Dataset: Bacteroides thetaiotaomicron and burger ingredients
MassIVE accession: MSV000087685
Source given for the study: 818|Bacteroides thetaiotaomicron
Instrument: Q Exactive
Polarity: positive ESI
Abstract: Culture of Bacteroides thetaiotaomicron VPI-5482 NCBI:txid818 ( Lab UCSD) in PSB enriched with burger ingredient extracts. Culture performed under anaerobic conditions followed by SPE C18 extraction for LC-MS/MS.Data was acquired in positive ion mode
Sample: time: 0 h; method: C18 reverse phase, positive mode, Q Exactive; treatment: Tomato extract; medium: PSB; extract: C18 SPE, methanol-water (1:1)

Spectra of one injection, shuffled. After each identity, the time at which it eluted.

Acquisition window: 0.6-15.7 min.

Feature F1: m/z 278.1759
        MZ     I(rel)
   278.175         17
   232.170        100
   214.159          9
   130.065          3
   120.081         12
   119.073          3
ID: Likely formula C16H23NO3 ([M+H]+, ion C16H24NO3+). Likely class: Carboxylic acids and derivatives. Eluted at 436 s.
Ranked candidates for C16H23NO3 [M+H]+: CCCCCC(=O)CNC(Cc1ccccc1)C(=O)O (in silico) 18% | something else 82%
Peak formulas, by exact mass: 120.081 C8H10N+ | 214.159 C15H20N+ | 232.170 C15H22NO+ | 278.175 precursor

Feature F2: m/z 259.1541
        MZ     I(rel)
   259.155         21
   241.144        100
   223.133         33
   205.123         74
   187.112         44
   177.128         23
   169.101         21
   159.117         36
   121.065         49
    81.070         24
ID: Likely formula C13H22O5 ([M+H]+, ion C13H23O5+). Eluted at 441 s.
Ranked candidates for C13H22O5 [M+H]+: O=C(O)CCCCCCCCC(=O)CCC(=O)O (in silico) 12% | 7-oxotridecanedioic acid, O=C(O)CCCCCC(=O)CCCCCC(=O)O 4% | something else 84%
Peak formulas, by exact mass: 81.070 C6H9+ | 121.065 C8H9O+ | 159.117 C12H15+ | 169.101 C13H13+ | 177.128 C12H17O+ | 187.112 C13H15O+ | 205.123 C13H17O2+ | 223.133 C13H19O3+ | 241.144 C13H21O4+ | 259.155 precursor

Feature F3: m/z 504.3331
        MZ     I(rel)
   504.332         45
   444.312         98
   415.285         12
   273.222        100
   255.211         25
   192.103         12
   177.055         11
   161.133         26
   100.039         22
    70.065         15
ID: The ion is C29H46NO6+. Eluted at 407 s.
Peak formulas, by exact mass: 70.065 C4H8N+ | 100.039 C4H6NO2+ | 161.133 C12H17+ | 177.055 C10H9O3+ | 192.103 C11H14NO2+ | 255.211 C19H27+ | 273.222 C19H29O+ | 415.285 C26H39O4+ | 444.312 C27H42NO4+ | 504.332 precursor

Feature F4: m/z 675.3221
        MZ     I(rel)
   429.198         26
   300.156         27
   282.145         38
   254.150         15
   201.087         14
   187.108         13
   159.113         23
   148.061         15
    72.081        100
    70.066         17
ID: Likely formula C28H46N6O13 ([M+H]+, ion C28H47N6O13+). Eluted at 307 s.
Ranked candidates for C28H46N6O13 [M+H]+: CC(=O)NC(C)C(=O)NC(CO)C(=O)NC(C(=O)NC(CCC(=O)O)C(=O)NC(C(=O)NC(CCC(=O)O)C(=O)O)C(C)C)C(C)C (in silico) 15% | something else 85%
Peak formulas, by exact mass: 70.066 C4H8N+ | 72.081 C4H10N+ | 148.061 C5H10NO4+ | 159.113 C7H15N2O2+ | 187.108 C8H15N2O3+ | 201.087 C8H13N2O4+ | 254.150 C12H20N3O3+ | 282.145 C13H20N3O4+ | 300.156 C13H22N3O5+

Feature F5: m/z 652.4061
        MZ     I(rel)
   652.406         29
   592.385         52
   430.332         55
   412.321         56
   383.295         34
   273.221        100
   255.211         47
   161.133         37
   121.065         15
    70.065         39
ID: Likely formula C35H57NO10 ([M+H]+, ion C35H58NO10+). Likely class: Steroids and steroid derivatives. Eluted at 372 s.
Ranked candidates for C35H57NO10 [M+H]+: CC(=O)OC1CC(CO)CNC12OC1CC3C4CCC5CC(OC6OC(CO)C(O)C(O)C6O)CCC5(C)C4CCC3(C)C1C2C (in silico) 11% | something else 89%
Peak formulas, by exact mass: 70.065 C4H8N+ | 121.065 C8H9O+ | 161.133 C12H17+ | 255.211 C19H27+ | 273.221 C19H29O+ | 383.295 C26H39O2+ | 412.321 C27H42NO2+ | 430.332 C27H44NO3+ | 592.385 C33H54NO8+ | 652.406 precursor

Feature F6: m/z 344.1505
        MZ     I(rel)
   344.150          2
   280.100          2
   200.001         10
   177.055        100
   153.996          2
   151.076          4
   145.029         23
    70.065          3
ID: The ion is C19H22NO5+. Likely class: Cinnamic acids and derivatives. Eluted at 482 s.
Peak formulas, by exact mass: 145.029 C9H5O2+ | 151.076 C9H11O2+ | 177.055 C10H9O3+ | 344.150 precursor

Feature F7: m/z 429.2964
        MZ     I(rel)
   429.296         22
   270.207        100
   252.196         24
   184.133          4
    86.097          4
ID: Best ion formula, uncertain: C22H41N2O6+. Eluted at 420 s.
Peak formulas, by exact mass: 86.097 C5H12N+ | 184.133 C10H18NO2+ | 252.196 C15H26NO2+ | 270.207 C15H28NO3+ | 429.296 precursor

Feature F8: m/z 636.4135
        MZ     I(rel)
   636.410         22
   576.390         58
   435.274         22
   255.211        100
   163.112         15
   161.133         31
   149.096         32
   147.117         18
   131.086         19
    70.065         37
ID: Likely formula C35H57NO9 ([M+H]+, ion C35H58NO9+). Likely class: Steroids and steroid derivatives. Eluted at 421 s.
Ranked candidates for C35H57NO9 [M+H]+: CC(=O)OC1CC(C)CNC12OC1CC3C4CCC5CC(OC6OC(CO)C(O)C(O)C6O)CCC5(C)C4CCC3(C)C1C2C (in silico) 18% | something else 82%
Peak formulas, by exact mass: 70.065 C4H8N+ | 131.086 C10H11+ | 147.117 C11H15+ | 149.096 C10H13O+ | 161.133 C12H17+ | 163.112 C11H15O+ | 255.211 C19H27+ | 435.274 C25H39O6+ | 576.390 C33H54NO7+ | 636.410 precursor

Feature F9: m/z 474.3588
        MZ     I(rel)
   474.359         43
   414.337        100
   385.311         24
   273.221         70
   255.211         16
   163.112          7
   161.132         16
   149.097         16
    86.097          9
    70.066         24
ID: The ion is C29H48NO4+. Likely class: Steroids and steroid derivatives. Eluted at 423 s.
Peak formulas, by exact mass: 70.066 C4H8N+ | 86.097 C5H12N+ | 149.097 C10H13O+ | 161.132 C12H17+ | 163.112 C11H15O+ | 255.211 C19H27+ | 273.221 C19H29O+ | 385.311 C26H41O2+ | 414.337 C27H44NO2+ | 474.359 precursor

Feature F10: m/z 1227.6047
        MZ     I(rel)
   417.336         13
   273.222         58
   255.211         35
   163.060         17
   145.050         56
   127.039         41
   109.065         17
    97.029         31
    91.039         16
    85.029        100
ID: The ion is C57H95O28+. Likely class: Steroids and steroid derivatives. Eluted at 432 s.
Peak formulas, by exact mass: 85.029 C4H5O2+ | 91.039 C3H7O3+ | 97.029 C5H5O2+ | 109.065 C7H9O+ | 127.039 C6H7O3+ | 145.050 C6H9O4+ | 163.060 C6H11O5+ | 255.211 C19H27+ | 273.222 C19H29O+ | 417.336 C27H45O3+

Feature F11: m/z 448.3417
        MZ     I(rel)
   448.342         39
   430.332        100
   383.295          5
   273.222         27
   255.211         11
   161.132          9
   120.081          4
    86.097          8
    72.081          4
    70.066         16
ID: The ion is C27H46NO4+. Likely class: Steroids and steroid derivatives. Eluted at 385 s.
Peak formulas, by exact mass: 70.066 C4H8N+ | 72.081 C4H10N+ | 86.097 C5H12N+ | 120.081 C8H10N+ | 161.132 C12H17+ | 255.211 C19H27+ | 273.222 C19H29O+ | 383.295 C26H39O2+ | 430.332 C27H44NO3+ | 448.342 precursor

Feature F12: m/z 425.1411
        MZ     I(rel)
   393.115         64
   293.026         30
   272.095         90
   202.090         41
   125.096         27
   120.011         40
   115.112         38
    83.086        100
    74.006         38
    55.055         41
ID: Likely formula C16H28N2O7S2 ([M+H]+, ion C16H29N2O7S2+). Eluted at 474 s.
Peak formulas, by exact mass: 55.055 C4H7+ | 74.006 C2H4NS+ | 83.086 C6H11+ | 115.112 C7H15O+ | 120.011 C3H6NO2S+ | 125.096 C8H13O+ | 202.090 C9H16NO2S+ | 272.095 C12H18NO4S+ | 293.026 C9H13N2O5S2+ | 393.115 C15H25N2O6S2+

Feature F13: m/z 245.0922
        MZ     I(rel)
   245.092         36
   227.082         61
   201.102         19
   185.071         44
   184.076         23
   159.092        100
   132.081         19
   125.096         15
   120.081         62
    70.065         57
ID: The ion is C13H13N2O3+. Eluted at 384 s.
Peak formulas, by exact mass: 70.065 C4H8N+ | 120.081 C8H10N+ | 132.081 C9H10N+ | 159.092 C10H11N2+ | 184.076 C12H10NO+ | 185.071 C11H9N2O+ | 201.102 C12H13N2O+ | 227.082 C13H11N2O2+ | 245.092 precursor

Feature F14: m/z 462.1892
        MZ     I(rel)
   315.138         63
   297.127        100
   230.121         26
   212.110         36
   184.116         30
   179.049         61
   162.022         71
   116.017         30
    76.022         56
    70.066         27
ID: Likely formula C19H31N3O8S ([M+H]+, ion C19H32N3O8S+). Likely class: Carboxylic acids and derivatives. Eluted at 438 s.
Ranked candidates for C19H31N3O8S [M+H]+: CCCCCC(O)C=C(C=O)NC(CCC(=O)NC(CS)C(=O)NCC(=O)O)C(=O)O 19% | something else 81%
Peak formulas, by exact mass: 70.066 C4H8N+ | 76.022 C2H6NS+ | 116.017 C4H6NOS+ | 162.022 C5H8NO3S+ | 184.116 C10H18NS+ | 212.110 C11H18NOS+ | 230.121 C11H20NO2S+ | 297.127 C14H21N2O3S+ | 315.138 C14H23N2O4S+

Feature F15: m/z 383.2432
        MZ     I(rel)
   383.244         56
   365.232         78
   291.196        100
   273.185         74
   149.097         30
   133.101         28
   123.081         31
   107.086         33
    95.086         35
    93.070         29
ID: Best ion formula, uncertain: C21H35O6+. Eluted at 460 s.
Peak formulas, by exact mass: 93.070 C7H9+ | 95.086 C7H11+ | 107.086 C8H11+ | 123.081 C8H11O+ | 133.101 C10H13+ | 149.097 C10H13O+ | 273.185 C18H25O2+ | 291.196 C18H27O3+ | 365.232 C21H33O5+ | 383.244 precursor

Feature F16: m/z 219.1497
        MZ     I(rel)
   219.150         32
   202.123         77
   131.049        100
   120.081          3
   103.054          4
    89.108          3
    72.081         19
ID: The ion is C13H19N2O+. Likely class: Cinnamic acids and derivatives. Eluted at 273 s.
Peak formulas, by exact mass: 72.081 C4H10N+ | 131.049 C9H7O+ | 202.123 C13H16NO+ | 219.150 precursor

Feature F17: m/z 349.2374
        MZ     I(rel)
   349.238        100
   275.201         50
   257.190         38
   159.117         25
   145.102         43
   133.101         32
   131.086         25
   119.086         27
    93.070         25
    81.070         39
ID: The ion is C21H33O4+. Eluted at 492 s.
Peak formulas, by exact mass: 81.070 C6H9+ | 93.070 C7H9+ | 119.086 C9H11+ | 131.086 C10H11+ | 133.101 C10H13+ | 145.102 C11H13+ | 159.117 C12H15+ | 257.190 C18H25O+ | 275.201 C18H27O2+ | 349.238 precursor

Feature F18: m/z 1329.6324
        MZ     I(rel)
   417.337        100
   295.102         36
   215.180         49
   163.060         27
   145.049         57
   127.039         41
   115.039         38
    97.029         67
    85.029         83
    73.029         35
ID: Likely formula C61H100O31 ([M+H]+, ion C61H101O31+). Eluted at 444 s.
Peak formulas, by exact mass: 73.029 C3H5O2+ | 85.029 C4H5O2+ | 97.029 C5H5O2+ | 115.039 C5H7O3+ | 127.039 C6H7O3+ | 145.049 C6H9O4+ | 163.060 C6H11O5+ | 215.180 C16H23+ | 295.102 C11H19O9+ | 417.337 C27H45O3+

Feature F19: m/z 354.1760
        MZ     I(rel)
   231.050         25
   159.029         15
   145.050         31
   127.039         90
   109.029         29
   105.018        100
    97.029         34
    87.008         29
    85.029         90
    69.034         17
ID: Likely formula C14H24O9 ([M+NH4]+, ion C14H28NO9+). Likely class: Fatty Acyls. Eluted at 376 s.
Ranked candidates for C14H24O9 [M+NH4]+: CC(C)CCOC1OC(COC(=O)CC(=O)O)C(O)C(O)C1O (in silico) 7% | CCCCCOC1OC(COC(=O)CC(=O)O)C(O)C(O)C1O (in silico) 5% | something else 88%
Peak formulas, by exact mass: 69.034 C4H5O+ | 85.029 C4H5O2+ | 87.008 C3H3O3+ | 97.029 C5H5O2+ | 105.018 C3H5O4+ | 109.029 C6H5O2+ | 127.039 C6H7O3+ | 145.050 C6H9O4+ | 159.029 C6H7O5+

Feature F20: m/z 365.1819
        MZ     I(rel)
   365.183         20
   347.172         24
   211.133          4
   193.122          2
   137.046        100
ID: Likely formula C17H24N4O5 ([M+H]+, ion C17H25N4O5+). Likely class: Purine nucleosides. Eluted at 401 s.
Peak formulas, by exact mass: 137.046 C5H5N4O+ | 211.133 C12H19O3+ | 347.172 C17H23N4O4+ | 365.183 precursor

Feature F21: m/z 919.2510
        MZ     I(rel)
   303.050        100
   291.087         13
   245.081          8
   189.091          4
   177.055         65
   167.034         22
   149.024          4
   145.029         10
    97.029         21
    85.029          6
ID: The ion is C42H47O23+. Likely class: Flavonoids. Eluted at 420 s.
Peak formulas, by exact mass: 85.029 C4H5O2+ | 97.029 C5H5O2+ | 145.029 C9H5O2+ | 167.034 C8H7O4+ | 177.055 C10H9O3+ | 245.081 C14H13O4+ | 291.087 C15H15O6+ | 303.050 C15H11O7+

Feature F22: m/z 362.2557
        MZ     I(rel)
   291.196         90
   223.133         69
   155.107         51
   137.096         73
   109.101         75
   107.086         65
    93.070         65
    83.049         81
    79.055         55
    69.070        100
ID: Likely formula C18H32O6 ([M+NH4]+, ion C18H36NO6+). Eluted at 441 s.
Ranked candidates for C18H32O6 [M+NH4]+: delta14-9-PhytoF, CCC(O)C=CC(O)C1CC(O)C(CCCCCCCC(=O)O)O1 5% | delta10-13-PhytoF, CCC1OC(C(O)C=CC(O)CCCCCCCC(=O)O)CC1O 4% | delta14-10-PhytoF, CCC(O)C=CC1OC(C(O)CCCCCCCC(=O)O)CC1O 4% | FA 18:2+4O, CCC(O)C1CC(O)C(C=CC(O)CCCCCCCC(=O)O)O1 3% | something else 84%
Peak formulas, by exact mass: 69.070 C5H9+ | 79.055 C6H7+ | 83.049 C5H7O+ | 93.070 C7H9+ | 107.086 C8H11+ | 109.101 C8H13+ | 137.096 C9H13O+ | 155.107 C9H15O2+ | 291.196 C18H27O3+

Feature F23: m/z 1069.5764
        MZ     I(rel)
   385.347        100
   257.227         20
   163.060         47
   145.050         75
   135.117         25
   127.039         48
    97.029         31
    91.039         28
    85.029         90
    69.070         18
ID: Likely formula C51H88O23 ([M+H]+, ion C51H89O23+). Likely class: Steroids and steroid derivatives. Eluted at 492 s.
Peak formulas, by exact mass: 69.070 C5H9+ | 85.029 C4H5O2+ | 91.039 C3H7O3+ | 97.029 C5H5O2+ | 127.039 C6H7O3+ | 135.117 C10H15+ | 145.050 C6H9O4+ | 163.060 C6H11O5+ | 257.227 C19H29+ | 385.347 C27H45O+

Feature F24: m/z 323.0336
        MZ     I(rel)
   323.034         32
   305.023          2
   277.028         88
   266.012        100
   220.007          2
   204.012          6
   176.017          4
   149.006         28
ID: Likely formula C13H10N2O6S ([M+H]+, ion C13H11N2O6S+). Eluted at 408 s.
Peak formulas, by exact mass: 149.006 C8H5OS+ | 176.017 C9H6NOS+ | 204.012 C10H6NO2S+ | 266.012 C11H8NO5S+ | 277.028 C12H9N2O4S+ | 323.034 precursor

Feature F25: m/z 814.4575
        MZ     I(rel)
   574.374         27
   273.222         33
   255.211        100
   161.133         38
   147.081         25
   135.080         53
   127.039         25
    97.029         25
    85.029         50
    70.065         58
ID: The ion is C41H68NO15+. Likely class: Steroids and steroid derivatives. Eluted at 367 s.
Peak formulas, by exact mass: 70.065 C4H8N+ | 85.029 C4H5O2+ | 97.029 C5H5O2+ | 127.039 C6H7O3+ | 135.080 C9H11O+ | 147.081 C10H11O+ | 161.133 C12H17+ | 255.211 C19H27+ | 273.222 C19H29O+ | 574.374 C33H52NO7+

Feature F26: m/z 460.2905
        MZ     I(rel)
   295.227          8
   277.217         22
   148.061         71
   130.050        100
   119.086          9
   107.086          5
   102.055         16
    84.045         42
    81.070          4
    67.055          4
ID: Likely formula C23H41NO8 ([M+H]+, ion C23H42NO8+). Likely class: Carboxylic acids and derivatives. Eluted at 481 s.
Peak formulas, by exact mass: 67.055 C5H7+ | 84.045 C4H6NO+ | 102.055 C4H8NO2+ | 107.086 C8H11+ | 119.086 C9H11+ | 130.050 C5H8NO3+ | 148.061 C5H10NO4+ | 277.217 C18H29O2+ | 295.227 C18H31O3+

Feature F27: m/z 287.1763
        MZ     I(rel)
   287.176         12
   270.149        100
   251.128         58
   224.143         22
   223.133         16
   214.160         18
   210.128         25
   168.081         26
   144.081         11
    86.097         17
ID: The ion is C17H23N2O2+. Eluted at 444 s.
Ranked candidates for C17H22N2O2 [M+H]+: CCCCCC1NC(C(=O)O)Cc2c1[nH]c1ccccc21 10% | something else 90%
Peak formulas, by exact mass: 86.097 C5H12N+ | 144.081 C10H10N+ | 168.081 C12H10N+ | 210.128 C15H16N+ | 214.160 C15H20N+ | 224.143 C16H18N+ | 270.149 C17H20NO2+ | 287.176 precursor

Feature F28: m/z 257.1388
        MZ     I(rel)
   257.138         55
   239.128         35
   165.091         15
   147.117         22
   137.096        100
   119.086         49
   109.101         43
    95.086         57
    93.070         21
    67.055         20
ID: The ion is C13H21O5+. Eluted at 428 s.
Peak formulas, by exact mass: 67.055 C5H7+ | 93.070 C7H9+ | 95.086 C7H11+ | 109.101 C8H13+ | 119.086 C9H11+ | 137.096 C9H13O+ | 147.117 C11H15+ | 165.091 C10H13O2+ | 239.128 C13H19O4+ | 257.138 precursor

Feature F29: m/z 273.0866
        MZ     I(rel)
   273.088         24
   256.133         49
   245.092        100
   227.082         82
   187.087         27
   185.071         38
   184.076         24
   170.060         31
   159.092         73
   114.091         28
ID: The ion is C14H13N2O4+. Eluted at 385 s.
Peak formulas, by exact mass: 159.092 C10H11N2+ | 170.060 C11H8NO+ | 184.076 C12H10NO+ | 185.071 C11H9N2O+ | 187.087 C11H11N2O+ | 227.082 C13H11N2O2+ | 245.092 C13H13N2O3+ | 273.088 precursor

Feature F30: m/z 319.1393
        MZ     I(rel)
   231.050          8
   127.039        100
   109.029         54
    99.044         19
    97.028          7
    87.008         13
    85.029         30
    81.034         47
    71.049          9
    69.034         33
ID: The ion is C14H23O8+. Eluted at 378 s.
Peak formulas, by exact mass: 69.034 C4H5O+ | 71.049 C4H7O+ | 81.034 C5H5O+ | 85.029 C4H5O2+ | 87.008 C3H3O3+ | 97.028 C5H5O2+ | 99.044 C5H7O2+ | 109.029 C6H5O2+ | 127.039 C6H7O3+ | 231.050 C9H11O7+

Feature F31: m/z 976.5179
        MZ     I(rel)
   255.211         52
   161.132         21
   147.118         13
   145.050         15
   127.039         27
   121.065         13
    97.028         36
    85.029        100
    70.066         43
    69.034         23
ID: The ion is C47H78NO20+. Eluted at 367 s.
Peak formulas, by exact mass: 69.034 C4H5O+ | 85.029 C4H5O2+ | 97.028 C5H5O2+ | 121.065 C8H9O+ | 127.039 C6H7O3+ | 145.050 C6H9O4+ | 147.118 C11H15+ | 161.132 C12H17+ | 255.211 C19H27+

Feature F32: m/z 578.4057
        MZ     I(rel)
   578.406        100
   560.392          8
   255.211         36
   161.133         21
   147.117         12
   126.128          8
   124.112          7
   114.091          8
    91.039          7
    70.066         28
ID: The ion is C33H56NO7+. Likely class: Steroids and steroid derivatives. Eluted at 427 s.
Peak formulas, by exact mass: 70.066 C4H8N+ | 91.039 C3H7O3+ | 114.091 C6H12NO+ | 124.112 C8H14N+ | 126.128 C8H16N+ | 147.117 C11H15+ | 161.133 C12H17+ | 255.211 C19H27+ | 578.406 precursor

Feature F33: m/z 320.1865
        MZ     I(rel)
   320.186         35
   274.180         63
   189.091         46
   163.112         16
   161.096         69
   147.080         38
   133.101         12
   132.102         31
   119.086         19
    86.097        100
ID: Level 3: related to the [M+H]+ ion of JA-L-Ile, CCC=CCC1C(=O)CCC1CC(=O)NC(C(=O)O)C(C)CC, with -H4 (-4.0313 Da). Formula C18H25NO4, [M+H]+. The link is tentative. Eluted at 397 s.
Peak formulas, by exact mass: 86.097 C5H12N+ | 119.086 C9H11+ | 132.102 C6H14NO2+ | 133.101 C10H13+ | 147.080 C10H11O+ | 161.096 C11H13O+ | 189.091 C12H13O2+ | 274.180 C17H24NO2+ | 320.186 precursor

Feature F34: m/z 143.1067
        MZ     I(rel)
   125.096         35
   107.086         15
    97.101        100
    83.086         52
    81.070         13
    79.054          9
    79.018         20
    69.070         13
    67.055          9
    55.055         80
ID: Likely formula C8H14O2 ([M+H]+, ion C8H15O2+). Eluted at 356 s.
Ranked candidates for C8H14O2 [M+H]+: CCCC1CCCC(=O)O1 26% | gamma-Octanolactone, CCCCC1CCC(=O)O1 13% | 6,6-dimethyloxepan-2-one, CC1(C)CCCC(=O)OC1 3% | something else 58%
Peak formulas, by exact mass: 55.055 C4H7+ | 67.055 C5H7+ | 69.070 C5H9+ | 79.054 C6H7+ | 81.070 C6H9+ | 83.086 C6H11+ | 97.101 C7H13+ | 107.086 C8H11+ | 125.096 C8H13O+

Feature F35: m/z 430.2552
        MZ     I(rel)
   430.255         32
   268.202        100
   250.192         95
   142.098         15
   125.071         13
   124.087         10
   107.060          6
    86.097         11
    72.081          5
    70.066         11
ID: Likely formula C20H35N3O7 ([M+H]+, ion C20H36N3O7+). Likely class: Fatty Acyls. Eluted at 296 s.
Ranked candidates for C20H35N3O7 [M+H]+: CCCCCCCC(=O)NC(COC1OC(CO)C(O)C(O)C1O)Cc1cnc[nH]1 (in silico) 22% | something else 78%
Peak formulas, by exact mass: 70.066 C4H8N+ | 72.081 C4H10N+ | 86.097 C5H12N+ | 107.060 C6H7N2+ | 124.087 C6H10N3+ | 125.071 C6H9N2O+ | 142.098 C6H12N3O+ | 250.192 C14H24N3O+ | 268.202 C14H26N3O2+ | 430.255 precursor
